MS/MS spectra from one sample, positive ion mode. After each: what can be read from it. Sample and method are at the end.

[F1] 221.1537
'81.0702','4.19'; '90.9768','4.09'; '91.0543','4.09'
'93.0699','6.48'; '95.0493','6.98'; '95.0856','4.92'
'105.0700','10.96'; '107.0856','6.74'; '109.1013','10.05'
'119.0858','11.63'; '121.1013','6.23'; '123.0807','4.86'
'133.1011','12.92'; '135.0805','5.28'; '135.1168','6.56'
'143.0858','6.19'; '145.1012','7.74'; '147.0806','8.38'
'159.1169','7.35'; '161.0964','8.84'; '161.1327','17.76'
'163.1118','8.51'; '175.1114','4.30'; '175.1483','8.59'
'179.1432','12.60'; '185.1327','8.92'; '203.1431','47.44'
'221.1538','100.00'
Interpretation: The ion is C14H21O2+. Eluted at 8.0 min.
Assigned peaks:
  81.0702: C6H9+ loss of C8H12O2
  91.0543: C7H7+ loss of C7H14O2
  93.0699: C7H9+ loss of C7H12O2
  95.0493: C6H7O+ loss of C8H14O
  95.0856: C7H11+ loss of C7H10O2
  105.0700: C8H9+ loss of C6H12O2
  107.0856: C8H11+ loss of C6H10O2
  109.1013: C8H13+ loss of C6H8O2
  119.0858: C9H11+ loss of C5H10O2
  121.1013: C9H13+ loss of C5H8O2
  123.0807: C8H11O+ loss of C6H10O
  133.1011: C10H13+ loss of C4H8O2
  135.0805: C9H11O+ loss of C5H10O
  135.1168: C10H15+ loss of C4H6O2
  143.0858: C11H11+ loss of C3H10O2
  145.1012: C11H13+ loss of C3H8O2
  147.0806: C10H11O+ loss of C4H10O
  159.1169: C12H15+ loss of C2H6O2
  161.0964: C11H13O+ loss of C3H8O
  161.1327: C12H17+ loss of C2H4O2
  163.1118: C11H15O+ loss of C3H6O
  175.1114: C12H15O+ loss of C2H6O
  175.1483: C13H19+ loss of CH2O2
  179.1432: C12H19O+ loss of C2H2O
  185.1327: C14H17+ loss of 2 H2O
  203.1431: C14H19O+ loss of H2O
  221.1538: precursor

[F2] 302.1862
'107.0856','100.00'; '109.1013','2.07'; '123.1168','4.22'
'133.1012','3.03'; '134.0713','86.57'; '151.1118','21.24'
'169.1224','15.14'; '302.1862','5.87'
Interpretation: C17H24N3O2+; most likely C17H23N3O2 as [M+H]+. No structure assigned. Eluted at 8.1 min.
Assigned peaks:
  107.0856: C8H11+ loss of C9H13N3O2
  123.1168: C9H15+ loss of C8H9N3O2
  134.0713: C7H8N3+ loss of C10H16O2
  151.1118: C10H15O+ loss of C7H9N3O
  169.1224: C10H17O2+ loss of C7H7N3
  302.1862: precursor

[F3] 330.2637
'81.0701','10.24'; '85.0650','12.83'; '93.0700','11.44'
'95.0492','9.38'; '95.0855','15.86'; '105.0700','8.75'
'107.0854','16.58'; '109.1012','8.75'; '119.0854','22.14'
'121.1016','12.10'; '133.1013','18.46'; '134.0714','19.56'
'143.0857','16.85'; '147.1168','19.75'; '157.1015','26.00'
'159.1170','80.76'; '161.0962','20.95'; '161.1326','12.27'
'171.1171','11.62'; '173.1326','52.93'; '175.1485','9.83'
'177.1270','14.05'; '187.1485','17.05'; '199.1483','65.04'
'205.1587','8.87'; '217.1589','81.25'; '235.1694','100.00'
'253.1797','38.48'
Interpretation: C18H36NO4+; most likely C18H32O4 as [M+NH4]+. No structure assigned. Eluted at 8.1 min.
Assigned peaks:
  81.0701: C6H9+
  85.0650: C5H9O+
  93.0700: C7H9+
  95.0492: C6H7O+
  95.0855: C7H11+
  105.0700: C8H9+
  107.0854: C8H11+
  109.1012: C8H13+
  119.0854: C9H11+
  121.1016: C9H13+
  133.1013: C10H13+ loss of C8H23NO4
  143.0857: C11H11+ loss of C7H25NO4
  147.1168: C11H15+ loss of C7H21NO4
  157.1015: C12H13+ loss of C6H23NO4
  159.1170: C12H15+ loss of C6H21NO4
  161.0962: C11H13O+ loss of C7H23NO3
  161.1326: C12H17+ loss of C6H19NO4
  171.1171: C13H15+ loss of C5H21NO4
  173.1326: C13H17+ loss of C5H19NO4
  175.1485: C13H19+ loss of C5H17NO4
  177.1270: C12H17O+ loss of C6H19NO3
  199.1483: C15H19+ loss of C3H17NO4
  217.1589: C15H21O+ loss of C3H15NO3
  235.1694: C15H23O2+ loss of C3H13NO2
  253.1797: C15H25O3+ loss of C3H11NO

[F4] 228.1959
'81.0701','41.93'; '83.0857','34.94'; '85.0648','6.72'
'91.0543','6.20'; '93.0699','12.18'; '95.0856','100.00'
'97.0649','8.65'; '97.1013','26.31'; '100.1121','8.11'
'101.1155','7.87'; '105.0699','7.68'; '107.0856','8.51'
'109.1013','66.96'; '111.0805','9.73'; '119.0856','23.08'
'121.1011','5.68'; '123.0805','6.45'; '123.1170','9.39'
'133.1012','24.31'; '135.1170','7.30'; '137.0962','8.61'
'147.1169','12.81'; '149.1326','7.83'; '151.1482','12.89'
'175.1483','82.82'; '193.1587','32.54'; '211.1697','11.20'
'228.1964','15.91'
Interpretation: The ion is C13H26NO2+. Eluted at 8.2 min.
Assigned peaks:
  81.0701: C6H9+ loss of C7H17NO2
  83.0857: C6H11+ loss of C7H15NO2
  85.0648: C5H9O+ loss of C8H17NO
  91.0543: C7H7+ loss of C6H19NO2
  93.0699: C7H9+ loss of C6H17NO2
  95.0856: C7H11+ loss of C6H15NO2
  97.0649: C6H9O+ loss of C7H17NO
  97.1013: C7H13+ loss of C6H13NO2
  100.1121: C6H14N+ loss of C7H12O2
  105.0699: C8H9+ loss of C5H17NO2
  107.0856: C8H11+ loss of C5H15NO2
  109.1013: C8H13+ loss of C5H13NO2
  111.0805: C7H11O+ loss of C6H15NO
  119.0856: C9H11+ loss of C4H15NO2
  121.1011: C9H13+ loss of C4H13NO2
  123.0805: C8H11O+ loss of C5H15NO
  123.1170: C9H15+ loss of C4H11NO2
  133.1012: C10H13+ loss of C3H13NO2
  135.1170: C10H15+ loss of C3H11NO2
  147.1169: C11H15+ loss of C2H11NO2
  149.1326: C11H17+ loss of C2H9NO2
  151.1482: C11H19+ loss of C2H7NO2
  175.1483: C13H19+ loss of 2 H2O + NH3
  193.1587: C13H21O+ loss of H2O + NH3
  211.1697: C13H23O2+ loss of NH3
  228.1964: precursor

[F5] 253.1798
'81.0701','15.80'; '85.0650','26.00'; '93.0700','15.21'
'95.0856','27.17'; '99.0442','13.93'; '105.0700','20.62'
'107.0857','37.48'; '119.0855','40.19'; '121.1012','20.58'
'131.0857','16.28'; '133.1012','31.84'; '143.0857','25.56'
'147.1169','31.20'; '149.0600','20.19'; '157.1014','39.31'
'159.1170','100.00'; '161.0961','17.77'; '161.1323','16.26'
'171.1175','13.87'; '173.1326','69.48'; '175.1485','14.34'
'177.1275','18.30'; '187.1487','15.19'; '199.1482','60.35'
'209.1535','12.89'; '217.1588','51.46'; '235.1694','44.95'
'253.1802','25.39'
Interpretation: The ion is C15H25O3+. Eluted at 8.2 min.
Assigned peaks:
  81.0701: C6H9+ loss of C9H16O3
  85.0650: C5H9O+ loss of C10H16O2
  93.0700: C7H9+ loss of C8H16O3
  95.0856: C7H11+ loss of C8H14O3
  99.0442: C5H7O2+ loss of C10H18O
  105.0700: C8H9+ loss of C7H16O3
  107.0857: C8H11+ loss of C7H14O3
  119.0855: C9H11+ loss of C6H14O3
  121.1012: C9H13+ loss of C6H12O3
  131.0857: C10H11+ loss of C5H14O3
  133.1012: C10H13+ loss of C5H12O3
  147.1169: C11H15+ loss of C4H10O3
  157.1014: C12H13+ loss of C3H12O3
  159.1170: C12H15+ loss of C3H10O3
  161.1323: C12H17+ loss of C3H8O3
  171.1175: C13H15+ loss of C2H10O3
  173.1326: C13H17+ loss of C2H8O3
  175.1485: C13H19+ loss of C2H6O3
  177.1275: C12H17O+ loss of C3H8O2
  187.1487: C14H19+ loss of CH6O3
  199.1482: C15H19+ loss of 3 H2O
  209.1535: C13H21O2+ loss of C2H4O
  217.1588: C15H21O+ loss of 2 H2O
  235.1694: C15H23O2+ loss of H2O
  253.1802: precursor

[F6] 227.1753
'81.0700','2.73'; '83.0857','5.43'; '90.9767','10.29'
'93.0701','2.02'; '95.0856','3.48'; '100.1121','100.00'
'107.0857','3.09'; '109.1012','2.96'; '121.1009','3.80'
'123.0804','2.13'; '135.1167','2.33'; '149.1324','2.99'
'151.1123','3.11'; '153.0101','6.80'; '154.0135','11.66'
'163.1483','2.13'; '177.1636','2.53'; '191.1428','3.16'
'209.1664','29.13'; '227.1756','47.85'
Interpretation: The ion is C12H23N2O2+. Eluted at 8.2 min.
Assigned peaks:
  83.0857: C6H11+ loss of C6H12N2O2
  100.1121: C6H14N+ loss of C6H9NO2
  227.1756: precursor

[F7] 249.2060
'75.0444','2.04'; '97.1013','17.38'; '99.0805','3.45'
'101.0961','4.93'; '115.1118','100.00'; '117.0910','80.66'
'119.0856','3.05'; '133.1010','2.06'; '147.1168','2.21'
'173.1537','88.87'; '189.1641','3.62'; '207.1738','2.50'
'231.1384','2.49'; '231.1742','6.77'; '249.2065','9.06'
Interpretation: C13H29O4+; most likely C13H28O4 as [M+H]+. No structure assigned. Eluted at 8.2 min.
Assigned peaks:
  97.1013: C7H13+ loss of C6H16O4
  101.0961: C6H13O+ loss of C7H16O3
  115.1118: C7H15O+ loss of C6H14O3
  117.0910: C6H13O2+ loss of C7H16O2
  173.1537: C10H21O2+ loss of C3H8O2
  249.2065: precursor
Structure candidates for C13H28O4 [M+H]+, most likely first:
  Tri(propylene glycol) butyl ether, CCCCOCC(C)OCC(C)OCC(C)O 0.30
  2-[2-(2-butoxypropoxy)propoxy]propan-1-ol, CCCCOC(C)COC(C)COC(C)CO 0.08
  1-[1-(2-butoxypropoxy)propan-2-yloxy]propan-2-ol, CCCCOC(C)COCC(C)OCC(C)O 0.04
  other 0.58

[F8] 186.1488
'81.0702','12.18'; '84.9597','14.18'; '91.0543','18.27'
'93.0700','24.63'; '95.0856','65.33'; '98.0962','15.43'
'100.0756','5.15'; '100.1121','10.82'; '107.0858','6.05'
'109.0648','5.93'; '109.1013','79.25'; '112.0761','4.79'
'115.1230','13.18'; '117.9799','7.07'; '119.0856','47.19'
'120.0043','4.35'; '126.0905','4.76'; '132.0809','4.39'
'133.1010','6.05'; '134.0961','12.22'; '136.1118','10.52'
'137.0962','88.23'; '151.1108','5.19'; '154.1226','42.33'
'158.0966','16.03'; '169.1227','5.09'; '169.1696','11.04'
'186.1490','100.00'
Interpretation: The ion is C10H20NO2+. Eluted at 8.2 min.
Assigned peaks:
  81.0702: C6H9+ loss of C4H11NO2
  91.0543: C7H7+ loss of C3H13NO2
  93.0700: C7H9+ loss of C3H11NO2
  95.0856: C7H11+ loss of C3H9NO2
  98.0962: C6H12N+ loss of C4H8O2
  100.0756: C5H10NO+ loss of C5H10O
  100.1121: C6H14N+ loss of C4H6O2
  107.0858: C8H11+ loss of C2H9NO2
  109.0648: C7H9O+ loss of C3H11NO
  109.1013: C8H13+ loss of C2H7NO2
  112.0761: C6H10NO+ loss of C4H10O
  119.0856: C9H11+ loss of CH9NO2
  126.0905: C7H12NO+ loss of C3H8O
  133.1010: C10H13+ loss of 2 H2O + NH3
  134.0961: C9H12N+ loss of CH8O2
  136.1118: C9H14N+ loss of CH6O2
  137.0962: C9H13O+ loss of CH7NO
  154.1226: C9H16NO+ loss of CH4O
  169.1227: C10H17O2+ loss of NH3
  186.1490: precursor

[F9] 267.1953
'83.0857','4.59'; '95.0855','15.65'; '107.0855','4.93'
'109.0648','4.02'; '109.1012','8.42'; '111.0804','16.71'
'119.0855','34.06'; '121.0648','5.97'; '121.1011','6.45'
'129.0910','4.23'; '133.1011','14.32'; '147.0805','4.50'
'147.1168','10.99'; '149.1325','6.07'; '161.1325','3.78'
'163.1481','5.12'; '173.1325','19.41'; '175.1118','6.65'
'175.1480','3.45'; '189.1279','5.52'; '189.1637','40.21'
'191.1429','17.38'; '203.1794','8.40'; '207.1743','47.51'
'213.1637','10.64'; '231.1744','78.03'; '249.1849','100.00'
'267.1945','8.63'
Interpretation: The ion is C16H27O3+. Eluted at 8.3 min.
Assigned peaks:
  83.0857: C6H11+ loss of C10H16O3
  95.0855: C7H11+ loss of C9H16O3
  107.0855: C8H11+ loss of C8H16O3
  109.0648: C7H9O+ loss of C9H18O2
  109.1012: C8H13+ loss of C8H14O3
  111.0804: C7H11O+ loss of C9H16O2
  119.0855: C9H11+ loss of C7H16O3
  121.0648: C8H9O+ loss of C8H18O2
  121.1011: C9H13+ loss of C7H14O3
  129.0910: C7H13O2+ loss of C9H14O
  133.1011: C10H13+ loss of C6H14O3
  147.1168: C11H15+ loss of C5H12O3
  149.1325: C11H17+ loss of C5H10O3
  163.1481: C12H19+ loss of C4H8O3
  173.1325: C13H17+ loss of C3H10O3
  189.1279: C13H17O+ loss of C3H10O2
  189.1637: C14H21+ loss of C2H6O3
  191.1429: C13H19O+ loss of C3H8O2
  203.1794: C15H23+ loss of CH2O2 + H2O
  207.1743: C14H23O+ loss of C2H4O2
  213.1637: C16H21+ loss of 3 H2O
  231.1744: C16H23O+ loss of 2 H2O
  249.1849: C16H25O2+ loss of H2O
  267.1945: precursor

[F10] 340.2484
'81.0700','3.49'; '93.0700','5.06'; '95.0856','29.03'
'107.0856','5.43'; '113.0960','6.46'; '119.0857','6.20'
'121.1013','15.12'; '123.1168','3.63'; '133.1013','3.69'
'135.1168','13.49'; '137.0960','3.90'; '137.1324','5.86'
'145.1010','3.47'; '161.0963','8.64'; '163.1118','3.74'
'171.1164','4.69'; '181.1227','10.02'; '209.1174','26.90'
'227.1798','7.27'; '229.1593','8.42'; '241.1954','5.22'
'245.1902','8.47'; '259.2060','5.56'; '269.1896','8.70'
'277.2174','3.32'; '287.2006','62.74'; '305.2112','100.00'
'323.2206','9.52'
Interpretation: C19H34NO4+; most likely C19H30O4 as [M+NH4]+. No structure assigned. Eluted at 8.3 min.
Assigned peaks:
  93.0700: C7H9+
  95.0856: C7H11+
  107.0856: C8H11+
  113.0960: C7H13O+
  119.0857: C9H11+
  121.1013: C9H13+
  135.1168: C10H15+
  137.1324: C10H17+
  161.0963: C11H13O+ loss of C8H21NO3
  171.1164: C13H15+ loss of C6H19NO4
  181.1227: C11H17O2+ loss of C8H17NO2
  209.1174: C12H17O3+ loss of C7H17NO
  227.1798: C17H23+ loss of C2H11NO4
  229.1593: C16H21O+ loss of C3H13NO3
  241.1954: C18H25+ loss of CH9NO4
  245.1902: C17H25O+ loss of C2H9NO3
  259.2060: C18H27O+ loss of CH7NO3
  269.1896: C19H25O+ loss of H9NO3
  287.2006: C19H27O2+ loss of 2 H2O + NH3
  305.2112: C19H29O3+ loss of H2O + NH3

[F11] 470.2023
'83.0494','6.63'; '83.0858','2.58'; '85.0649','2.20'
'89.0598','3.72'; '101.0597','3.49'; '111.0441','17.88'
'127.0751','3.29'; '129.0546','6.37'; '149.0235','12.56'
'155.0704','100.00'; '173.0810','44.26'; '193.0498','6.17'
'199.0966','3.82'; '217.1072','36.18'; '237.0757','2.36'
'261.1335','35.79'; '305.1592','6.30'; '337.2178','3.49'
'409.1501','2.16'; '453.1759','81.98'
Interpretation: C22H32NO10+; most likely C22H28O10 as [M+NH4]+. No structure assigned. Eluted at 8.3 min.
Assigned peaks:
  83.0494: C5H7O+
  111.0441: C6H7O2+
  129.0546: C6H9O3+
  149.0235: C8H5O3+
  155.0704: C8H11O3+
  173.0810: C8H13O4+
  193.0498: C10H9O4+
  217.1072: C10H17O5+
  261.1335: C12H21O6+
  305.1592: C14H25O7+ loss of C8H7NO3
  453.1759: C22H29O10+ loss of NH3
Structure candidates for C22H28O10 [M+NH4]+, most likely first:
  O=C1CCCCC(=O)OCCOCCOC(=O)c2ccccc2C(=O)OCCOCCO1 0.43
  O=C1CCCCC(=O)OCCOCCOC(=O)c2cccc(c2)C(=O)OCCOCCO1 0.05
  O=C1CCCCC(=O)OCCOC(=O)c2ccccc2C(=O)OCCOCCOCCO1 (in silico) 0.04
  other 0.48

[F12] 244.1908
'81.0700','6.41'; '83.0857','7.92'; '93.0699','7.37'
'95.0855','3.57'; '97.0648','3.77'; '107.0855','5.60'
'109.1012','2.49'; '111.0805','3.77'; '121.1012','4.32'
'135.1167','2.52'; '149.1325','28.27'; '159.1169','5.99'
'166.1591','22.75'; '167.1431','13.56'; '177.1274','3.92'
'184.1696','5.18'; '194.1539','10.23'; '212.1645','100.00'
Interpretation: C13H26NO3+; most likely C13H25NO3 as [M+H]+. No structure assigned. Eluted at 8.4 min.
Assigned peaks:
  81.0700: C6H9+ loss of C7H17NO3
  83.0857: C6H11+ loss of C7H15NO3
  93.0699: C7H9+ loss of C6H17NO3
  107.0855: C8H11+ loss of C5H15NO3
  121.1012: C9H13+ loss of C4H13NO3
  149.1325: C11H17+ loss of C2H9NO3
  159.1169: C12H15+ loss of CH11NO3
  166.1591: C11H20N+ loss of C2H6O3
  167.1431: C11H19O+ loss of C2H7NO2
  184.1696: C11H22NO+ loss of C2H4O2
  194.1539: C12H20NO+ loss of CH6O2
  212.1645: C12H22NO2+ loss of CH4O

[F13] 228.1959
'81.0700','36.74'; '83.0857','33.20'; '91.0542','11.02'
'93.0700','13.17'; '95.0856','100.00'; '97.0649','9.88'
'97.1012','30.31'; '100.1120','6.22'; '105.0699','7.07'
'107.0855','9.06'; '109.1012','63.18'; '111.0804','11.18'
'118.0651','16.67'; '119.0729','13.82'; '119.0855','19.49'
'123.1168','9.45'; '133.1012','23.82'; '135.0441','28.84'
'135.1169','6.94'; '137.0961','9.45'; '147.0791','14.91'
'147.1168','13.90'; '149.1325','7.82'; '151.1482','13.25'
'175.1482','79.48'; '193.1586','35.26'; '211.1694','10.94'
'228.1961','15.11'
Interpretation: The ion is C13H26NO2+. Eluted at 8.4 min.
Assigned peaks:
  81.0700: C6H9+ loss of C7H17NO2
  83.0857: C6H11+ loss of C7H15NO2
  91.0542: C7H7+ loss of C6H19NO2
  93.0700: C7H9+ loss of C6H17NO2
  95.0856: C7H11+ loss of C6H15NO2
  97.0649: C6H9O+ loss of C7H17NO
  97.1012: C7H13+ loss of C6H13NO2
  100.1120: C6H14N+ loss of C7H12O2
  105.0699: C8H9+ loss of C5H17NO2
  107.0855: C8H11+ loss of C5H15NO2
  109.1012: C8H13+ loss of C5H13NO2
  111.0804: C7H11O+ loss of C6H15NO
  119.0855: C9H11+ loss of C4H15NO2
  123.1168: C9H15+ loss of C4H11NO2
  133.1012: C10H13+ loss of C3H13NO2
  135.1169: C10H15+ loss of C3H11NO2
  147.1168: C11H15+ loss of C2H11NO2
  149.1325: C11H17+ loss of C2H9NO2
  151.1482: C11H19+ loss of C2H7NO2
  175.1482: C13H19+ loss of 2 H2O + NH3
  193.1586: C13H21O+ loss of H2O + NH3
  211.1694: C13H23O2+ loss of NH3
  228.1961: precursor

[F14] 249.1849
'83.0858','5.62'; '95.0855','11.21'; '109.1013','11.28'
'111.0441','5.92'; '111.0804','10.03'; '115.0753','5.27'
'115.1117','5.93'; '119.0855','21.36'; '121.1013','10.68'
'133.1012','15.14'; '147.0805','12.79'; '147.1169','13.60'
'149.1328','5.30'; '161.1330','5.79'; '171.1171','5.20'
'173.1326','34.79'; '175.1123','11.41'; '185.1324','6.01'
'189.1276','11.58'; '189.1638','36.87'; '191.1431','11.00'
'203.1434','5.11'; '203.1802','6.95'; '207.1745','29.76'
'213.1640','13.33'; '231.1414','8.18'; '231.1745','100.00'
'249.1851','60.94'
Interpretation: The ion is C16H25O2+. Likely class: Prenol lipids. Eluted at 8.4 min.
Assigned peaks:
  83.0858: C6H11+ loss of C10H14O2
  95.0855: C7H11+ loss of C9H14O2
  109.1013: C8H13+ loss of C8H12O2
  111.0441: C6H7O2+ loss of C10H18
  111.0804: C7H11O+ loss of C9H14O
  115.0753: C6H11O2+ loss of C10H14
  115.1117: C7H15O+ loss of C9H10O
  119.0855: C9H11+ loss of C7H14O2
  121.1013: C9H13+ loss of C7H12O2
  133.1012: C10H13+ loss of C6H12O2
  147.0805: C10H11O+ loss of C6H14O
  147.1169: C11H15+ loss of C5H10O2
  149.1328: C11H17+ loss of C5H8O2
  161.1330: C12H17+ loss of C4H8O2
  171.1171: C13H15+ loss of C3H10O2
  173.1326: C13H17+ loss of C3H8O2
  175.1123: C12H15O+ loss of C4H10O
  185.1324: C14H17+ loss of C2H8O2
  189.1276: C13H17O+ loss of C3H8O
  189.1638: C14H21+ loss of C2H4O2
  191.1431: C13H19O+ loss of C3H6O
  203.1434: C14H19O+ loss of C2H6O
  203.1802: C15H23+ loss of CH2O2
  207.1745: C14H23O+ loss of C2H2O
  213.1640: C16H21+ loss of 2 H2O
  231.1745: C16H23O+ loss of H2O
  249.1851: precursor

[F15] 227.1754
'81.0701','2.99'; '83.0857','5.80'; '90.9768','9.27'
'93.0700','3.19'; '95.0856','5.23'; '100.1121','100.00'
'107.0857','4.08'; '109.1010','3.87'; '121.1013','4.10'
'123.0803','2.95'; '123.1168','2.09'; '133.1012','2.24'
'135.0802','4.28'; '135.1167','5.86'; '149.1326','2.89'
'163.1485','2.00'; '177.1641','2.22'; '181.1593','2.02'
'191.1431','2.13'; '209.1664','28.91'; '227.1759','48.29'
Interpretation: The ion is C12H23N2O2+. Eluted at 8.4 min.
Assigned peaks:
  83.0857: C6H11+ loss of C6H12N2O2
  95.0856: C7H11+ loss of C5H12N2O2
  100.1121: C6H14N+ loss of C6H9NO2
  107.0857: C8H11+ loss of C4H12N2O2
  121.1013: C9H13+ loss of C3H10N2O2
  135.0802: C9H11O+ loss of C3H12N2O
  135.1167: C10H15+ loss of C2H8N2O2
  227.1759: precursor

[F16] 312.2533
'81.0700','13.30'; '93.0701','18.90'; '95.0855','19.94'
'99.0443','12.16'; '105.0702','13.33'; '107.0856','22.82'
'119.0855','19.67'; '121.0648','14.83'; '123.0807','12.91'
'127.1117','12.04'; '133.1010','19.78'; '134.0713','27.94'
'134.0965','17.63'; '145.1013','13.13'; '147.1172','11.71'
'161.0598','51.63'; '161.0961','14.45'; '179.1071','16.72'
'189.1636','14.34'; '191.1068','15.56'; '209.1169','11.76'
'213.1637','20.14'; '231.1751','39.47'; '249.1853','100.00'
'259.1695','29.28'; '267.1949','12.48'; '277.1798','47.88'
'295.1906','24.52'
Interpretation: The ion is C18H34NO3+. Eluted at 8.4 min.
Assigned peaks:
  81.0700: C6H9+
  93.0701: C7H9+
  95.0855: C7H11+
  99.0443: C5H7O2+
  105.0702: C8H9+
  107.0856: C8H11+
  119.0855: C9H11+ loss of C9H23NO3
  121.0648: C8H9O+ loss of C10H25NO2
  123.0807: C8H11O+ loss of C10H23NO2
  127.1117: C8H15O+ loss of C10H19NO2
  133.1010: C10H13+ loss of C8H21NO3
  145.1013: C11H13+ loss of C7H21NO3
  147.1172: C11H15+ loss of C7H19NO3
  161.0961: C11H13O+ loss of C7H21NO2
  213.1637: C16H21+ loss of C2H13NO3
  231.1751: C16H23O+ loss of C2H11NO2
  249.1853: C16H25O2+ loss of C2H9NO
  267.1949: C16H27O3+ loss of C2H7N

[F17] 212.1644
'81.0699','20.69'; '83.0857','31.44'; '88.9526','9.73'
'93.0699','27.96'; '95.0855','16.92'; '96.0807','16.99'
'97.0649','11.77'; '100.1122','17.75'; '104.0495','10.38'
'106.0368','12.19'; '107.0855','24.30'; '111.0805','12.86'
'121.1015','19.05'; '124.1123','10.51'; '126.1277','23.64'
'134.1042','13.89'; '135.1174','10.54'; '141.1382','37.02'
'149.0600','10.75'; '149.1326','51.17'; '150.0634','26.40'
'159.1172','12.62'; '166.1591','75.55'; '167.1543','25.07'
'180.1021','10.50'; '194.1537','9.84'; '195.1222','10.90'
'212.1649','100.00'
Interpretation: The ion is C12H22NO2+. Eluted at 8.4 min.
Assigned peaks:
  81.0699: C6H9+ loss of C6H13NO2
  83.0857: C6H11+ loss of C6H11NO2
  93.0699: C7H9+ loss of C5H13NO2
  95.0855: C7H11+ loss of C5H11NO2
  96.0807: C6H10N+ loss of C6H12O2
  97.0649: C6H9O+ loss of C6H13NO
  100.1122: C6H14N+ loss of C6H8O2
  104.0495: C7H6N+ loss of C5H16O2
  107.0855: C8H11+ loss of C4H11NO2
  111.0805: C7H11O+ loss of C5H11NO
  121.1015: C9H13+ loss of C3H9NO2
  124.1123: C8H14N+ loss of C4H8O2
  126.1277: C8H16N+ loss of C4H6O2
  135.1174: C10H15+ loss of C2H7NO2
  149.1326: C11H17+ loss of CH5NO2
  159.1172: C12H15+ loss of 2 H2O + NH3
  166.1591: C11H20N+ loss of CH2O2
  194.1537: C12H20NO+ loss of H2O
  212.1649: precursor

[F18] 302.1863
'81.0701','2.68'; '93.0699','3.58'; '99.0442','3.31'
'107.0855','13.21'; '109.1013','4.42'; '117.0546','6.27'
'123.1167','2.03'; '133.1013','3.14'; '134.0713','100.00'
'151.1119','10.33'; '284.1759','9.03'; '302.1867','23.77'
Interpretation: C17H24N3O2+; most likely C17H23N3O2 as [M+H]+. No structure assigned. Eluted at 8.5 min.
Assigned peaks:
  107.0855: C8H11+ loss of C9H13N3O2
  109.1013: C8H13+ loss of C9H11N3O2
  134.0713: C7H8N3+ loss of C10H16O2
  151.1119: C10H15O+ loss of C7H9N3O
  284.1759: C17H22N3O+ loss of H2O
  302.1867: precursor

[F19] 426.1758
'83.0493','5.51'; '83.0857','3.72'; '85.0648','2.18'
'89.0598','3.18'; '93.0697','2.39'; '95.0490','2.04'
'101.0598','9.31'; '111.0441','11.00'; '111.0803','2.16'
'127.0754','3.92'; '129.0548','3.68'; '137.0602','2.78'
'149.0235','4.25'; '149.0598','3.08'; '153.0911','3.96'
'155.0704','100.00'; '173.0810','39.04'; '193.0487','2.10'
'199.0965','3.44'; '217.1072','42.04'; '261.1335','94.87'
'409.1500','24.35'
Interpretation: C20H28NO9+; most likely C20H24O9 as [M+NH4]+. No structure assigned. Eluted at 8.5 min.
Assigned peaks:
  83.0493: C5H7O+
  101.0598: C5H9O2+
  111.0441: C6H7O2+
  149.0235: C8H5O3+
  155.0704: C8H11O3+
  173.0810: C8H13O4+
  217.1072: C10H17O5+
  261.1335: C12H21O6+ loss of C8H7NO3
  409.1500: C20H25O9+ loss of NH3
Structure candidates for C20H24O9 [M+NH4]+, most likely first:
  O=C1CCCCC(=O)OCCOC(=O)c2ccccc2C(=O)OCCOCCO1 0.42
  O=C1CCCCC(=O)OCCOC(=O)c2cccc(c2)C(=O)OCCOCCO1 0.12
  other 0.46

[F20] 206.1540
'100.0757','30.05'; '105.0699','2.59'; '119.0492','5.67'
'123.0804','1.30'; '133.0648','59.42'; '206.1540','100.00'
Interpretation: C13H20NO+; most likely C13H19NO as [M+H]+. No structure assigned. Eluted at 8.6 min.
Assigned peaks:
  100.0757: C5H10NO+ loss of C8H10
  105.0699: C8H9+ loss of C5H11NO
  119.0492: C8H7O+ loss of C5H13N
  133.0648: C9H9O+ loss of C4H11N
  206.1540: precursor

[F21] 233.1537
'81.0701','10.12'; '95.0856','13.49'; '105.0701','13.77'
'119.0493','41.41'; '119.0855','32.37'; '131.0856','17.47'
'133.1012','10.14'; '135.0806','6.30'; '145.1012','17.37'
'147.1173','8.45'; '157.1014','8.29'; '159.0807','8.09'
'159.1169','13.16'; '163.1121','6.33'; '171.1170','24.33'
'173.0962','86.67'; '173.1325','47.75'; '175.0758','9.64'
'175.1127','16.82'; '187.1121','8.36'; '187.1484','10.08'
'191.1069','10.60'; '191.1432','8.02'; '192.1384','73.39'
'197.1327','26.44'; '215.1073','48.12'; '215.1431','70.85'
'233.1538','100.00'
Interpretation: The ion is C15H21O2+. Eluted at 8.6 min.
Assigned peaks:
  81.0701: C6H9+ loss of C9H12O2
  95.0856: C7H11+ loss of C8H10O2
  105.0701: C8H9+ loss of C7H12O2
  119.0493: C8H7O+ loss of C7H14O
  119.0855: C9H11+ loss of C6H10O2
  131.0856: C10H11+ loss of C5H10O2
  133.1012: C10H13+ loss of C5H8O2
  135.0806: C9H11O+ loss of C6H10O
  145.1012: C11H13+ loss of C4H8O2
  147.1173: C11H15+ loss of C4H6O2
  157.1014: C12H13+ loss of C3H8O2
  159.0807: C11H11O+ loss of C4H10O
  159.1169: C12H15+ loss of C3H6O2
  163.1121: C11H15O+ loss of C4H6O
  171.1170: C13H15+ loss of C2H6O2
  173.0962: C12H13O+ loss of C3H8O
  173.1325: C13H17+ loss of C2H4O2
  175.0758: C11H11O2+ loss of C4H10
  175.1127: C12H15O+ loss of C3H6O
  187.1121: C13H15O+ loss of C2H6O
  187.1484: C14H19+ loss of CH2O2
  191.1069: C12H15O2+ loss of C3H6
  191.1432: C13H19O+ loss of C2H2O
  197.1327: C15H17+ loss of 2 H2O
  215.1431: C15H19O+ loss of H2O
  233.1538: precursor

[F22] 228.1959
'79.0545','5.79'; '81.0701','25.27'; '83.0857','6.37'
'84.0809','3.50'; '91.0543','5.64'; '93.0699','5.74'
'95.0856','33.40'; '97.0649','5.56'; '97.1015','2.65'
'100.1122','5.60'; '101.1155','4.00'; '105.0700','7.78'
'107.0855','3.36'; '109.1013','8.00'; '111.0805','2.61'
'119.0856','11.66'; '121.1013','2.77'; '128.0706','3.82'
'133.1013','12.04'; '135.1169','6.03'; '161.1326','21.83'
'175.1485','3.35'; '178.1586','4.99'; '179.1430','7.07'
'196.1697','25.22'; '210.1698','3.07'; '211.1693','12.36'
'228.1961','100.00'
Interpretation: The ion is C13H26NO2+. Eluted at 8.7 min.
Assigned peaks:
  79.0545: C6H7+ loss of C7H19NO2
  81.0701: C6H9+ loss of C7H17NO2
  83.0857: C6H11+ loss of C7H15NO2
  84.0809: C5H10N+ loss of C8H16O2
  91.0543: C7H7+ loss of C6H19NO2
  93.0699: C7H9+ loss of C6H17NO2
  95.0856: C7H11+ loss of C6H15NO2
  97.0649: C6H9O+ loss of C7H17NO
  97.1015: C7H13+ loss of C6H13NO2
  100.1122: C6H14N+ loss of C7H12O2
  105.0700: C8H9+ loss of C5H17NO2
  107.0855: C8H11+ loss of C5H15NO2
  109.1013: C8H13+ loss of C5H13NO2
  111.0805: C7H11O+ loss of C6H15NO
  119.0856: C9H11+ loss of C4H15NO2
  121.1013: C9H13+ loss of C4H13NO2
  128.0706: C6H10NO2+ loss of C7H16
  133.1013: C10H13+ loss of C3H13NO2
  135.1169: C10H15+ loss of C3H11NO2
  161.1326: C12H17+ loss of CH9NO2
  175.1485: C13H19+ loss of 2 H2O + NH3
  178.1586: C12H20N+ loss of CH6O2
  179.1430: C12H19O+ loss of CH7NO
  196.1697: C12H22NO+ loss of CH4O
  211.1693: C13H23O2+ loss of NH3
  228.1961: precursor

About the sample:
Source given for the study: environmental samples
Acquired on: Q Exactive
Sample: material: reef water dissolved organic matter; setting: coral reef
Project: Moorea2021 Diel PearlJam Recharge
MassIVE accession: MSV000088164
